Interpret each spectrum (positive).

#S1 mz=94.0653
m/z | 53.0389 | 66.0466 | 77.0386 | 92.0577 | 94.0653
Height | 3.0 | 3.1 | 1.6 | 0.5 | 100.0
Ion formula C6H8N+; adduct and structure open. Estimated probability 1.00. Observed at 182 s.
Peaks:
m/z 53.0389 C4H5+ (loss of C2H3N)
m/z 77.0386 C6H5+ (loss of NH3)
m/z 94.0653 C6H8N+ precursor

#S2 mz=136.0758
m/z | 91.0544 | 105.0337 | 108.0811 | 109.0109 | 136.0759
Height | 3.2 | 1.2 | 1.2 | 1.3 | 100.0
Ion formula C8H10NO+; adduct and structure open. Estimated probability 0.99. Observed at 178 s.
Peaks:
m/z 91.0544 C7H7+ (loss of CH3NO)
m/z 105.0337 C7H5O+ (loss of CH5N)
m/z 108.0811 C7H10N+ (loss of CO)
m/z 136.0759 C8H10NO+ precursor

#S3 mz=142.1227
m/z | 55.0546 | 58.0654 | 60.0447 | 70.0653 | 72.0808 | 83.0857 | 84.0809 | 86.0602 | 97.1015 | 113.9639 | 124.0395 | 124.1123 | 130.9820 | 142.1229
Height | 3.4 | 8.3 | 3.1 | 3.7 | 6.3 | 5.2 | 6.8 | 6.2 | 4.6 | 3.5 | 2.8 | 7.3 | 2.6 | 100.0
Ion formula C8H16NO+; adduct and structure open. Estimated probability 1.00. Observed at 175 s.
Peaks:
m/z 55.0546 C4H7+ (loss of C4H9NO)
m/z 58.0654 C3H8N+ (loss of C5H8O)
m/z 60.0447 C2H6NO+ (loss of C6H10)
m/z 70.0653 C4H8N+ (loss of C4H8O)
m/z 72.0808 C4H10N+ (loss of C4H6O)
m/z 83.0857 C6H11+ (loss of C2H5NO)
m/z 84.0809 C5H10N+ (loss of C3H6O)
m/z 86.0602 C4H8NO+ (loss of C4H8)
m/z 97.1015 C7H13+ (loss of CH3NO)
m/z 124.1123 C8H14N+ (loss of H2O)
m/z 142.1229 C8H16NO+ precursor

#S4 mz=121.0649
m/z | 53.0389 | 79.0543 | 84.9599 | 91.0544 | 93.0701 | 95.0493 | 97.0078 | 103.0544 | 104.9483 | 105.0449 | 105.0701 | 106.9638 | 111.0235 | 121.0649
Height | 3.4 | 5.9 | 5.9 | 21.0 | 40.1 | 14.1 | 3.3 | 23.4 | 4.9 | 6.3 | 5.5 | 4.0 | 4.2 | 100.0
Ion formula C8H9O+; adduct and structure open. Estimated probability 1.00. Observed at 183 s.
Peaks:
m/z 53.0389 C4H5+ (loss of C4H4O)
m/z 79.0543 C6H7+ (loss of C2H2O)
m/z 91.0544 C7H7+ (loss of CH2O)
m/z 93.0701 C7H9+ (loss of CO)
m/z 95.0493 C6H7O+ (loss of C2H2)
m/z 103.0544 C8H7+ (loss of H2O)
m/z 121.0649 C8H9O+ precursor

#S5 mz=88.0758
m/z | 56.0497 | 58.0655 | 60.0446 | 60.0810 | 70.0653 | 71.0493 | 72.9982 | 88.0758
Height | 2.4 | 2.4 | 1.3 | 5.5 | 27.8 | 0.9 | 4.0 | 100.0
C4H10NO+; most likely C4H9NO as [M+H]+. No structure assigned. Estimated probability 0.92. Observed at 186 s.
Chance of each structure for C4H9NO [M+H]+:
7% 3-iminobutan-2-ol, CC(=N)C(C)O
7% 4-iminobutan-2-ol, CC(O)CC=N
5% 4-iminobutan-1-ol, N=CCCCO
81% not listed
Peaks:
m/z 56.0497 C3H6N+ (loss of CH4O)
m/z 58.0655 C3H8N+ (loss of CH2O)
m/z 60.0446 C2H6NO+ (loss of C2H4)
m/z 60.0810 C3H10N+ (loss of CO)
m/z 70.0653 C4H8N+ (loss of H2O)
m/z 88.0758 C4H10NO+ precursor

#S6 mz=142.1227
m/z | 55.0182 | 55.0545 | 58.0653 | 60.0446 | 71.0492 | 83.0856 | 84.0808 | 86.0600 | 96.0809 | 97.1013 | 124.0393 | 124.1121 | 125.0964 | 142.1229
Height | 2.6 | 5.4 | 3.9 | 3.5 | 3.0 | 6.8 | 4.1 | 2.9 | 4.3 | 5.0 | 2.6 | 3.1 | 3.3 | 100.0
Ion formula C8H16NO+; adduct and structure open. Estimated probability 1.00. Observed at 190 s.
Peaks:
m/z 55.0182 C3H3O+ (loss of C5H13N)
m/z 55.0545 C4H7+ (loss of C4H9NO)
m/z 58.0653 C3H8N+ (loss of C5H8O)
m/z 60.0446 C2H6NO+ (loss of C6H10)
m/z 71.0492 C4H7O+ (loss of C4H9N)
m/z 83.0856 C6H11+ (loss of C2H5NO)
m/z 84.0808 C5H10N+ (loss of C3H6O)
m/z 86.0600 C4H8NO+ (loss of C4H8)
m/z 96.0809 C6H10N+ (loss of C2H6O)
m/z 97.1013 C7H13+ (loss of CH3NO)
m/z 124.1121 C8H14N+ (loss of H2O)
m/z 125.0964 C8H13O+ (loss of NH3)
m/z 142.1229 C8H16NO+ precursor

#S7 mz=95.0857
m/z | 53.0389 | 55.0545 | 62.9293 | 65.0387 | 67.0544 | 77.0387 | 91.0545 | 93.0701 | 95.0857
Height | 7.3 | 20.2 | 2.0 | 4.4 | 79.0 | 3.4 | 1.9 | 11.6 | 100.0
Ion formula C7H11+; adduct and structure open. Estimated probability 1.00. Observed at 188 s.
Chance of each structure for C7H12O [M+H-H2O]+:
11% 2E,4Z-Heptadien-1-ol, CCC=CC=CCO
89% not listed
Peaks:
m/z 53.0389 C4H5+ (loss of C3H6)
m/z 55.0545 C4H7+ (loss of C3H4)
m/z 65.0387 C5H5+ (loss of C2H6)
m/z 67.0544 C5H7+ (loss of C2H4)
m/z 95.0857 C7H11+ precursor

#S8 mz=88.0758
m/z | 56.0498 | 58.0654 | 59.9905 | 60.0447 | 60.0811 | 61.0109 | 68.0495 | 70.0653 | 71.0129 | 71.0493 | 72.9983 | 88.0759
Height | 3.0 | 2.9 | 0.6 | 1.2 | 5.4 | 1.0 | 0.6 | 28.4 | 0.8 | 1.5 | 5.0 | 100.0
Ion formula C4H10NO+; adduct and structure open. Estimated probability 1.00. Observed at 197 s.
Peaks:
m/z 56.0498 C3H6N+ (loss of CH4O)
m/z 58.0654 C3H8N+ (loss of CH2O)
m/z 60.0447 C2H6NO+ (loss of C2H4)
m/z 60.0811 C3H10N+ (loss of CO)
m/z 70.0653 C4H8N+ (loss of H2O)
m/z 71.0493 C4H7O+ (loss of NH3)
m/z 88.0759 C4H10NO+ precursor

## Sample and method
MS platform: Q Exactive HF
Extract: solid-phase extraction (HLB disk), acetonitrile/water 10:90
Material: river surface water
Method: LC-HRMS Q Exactive HF, positive mode
Setting: river, Luxembourg monitoring
Project: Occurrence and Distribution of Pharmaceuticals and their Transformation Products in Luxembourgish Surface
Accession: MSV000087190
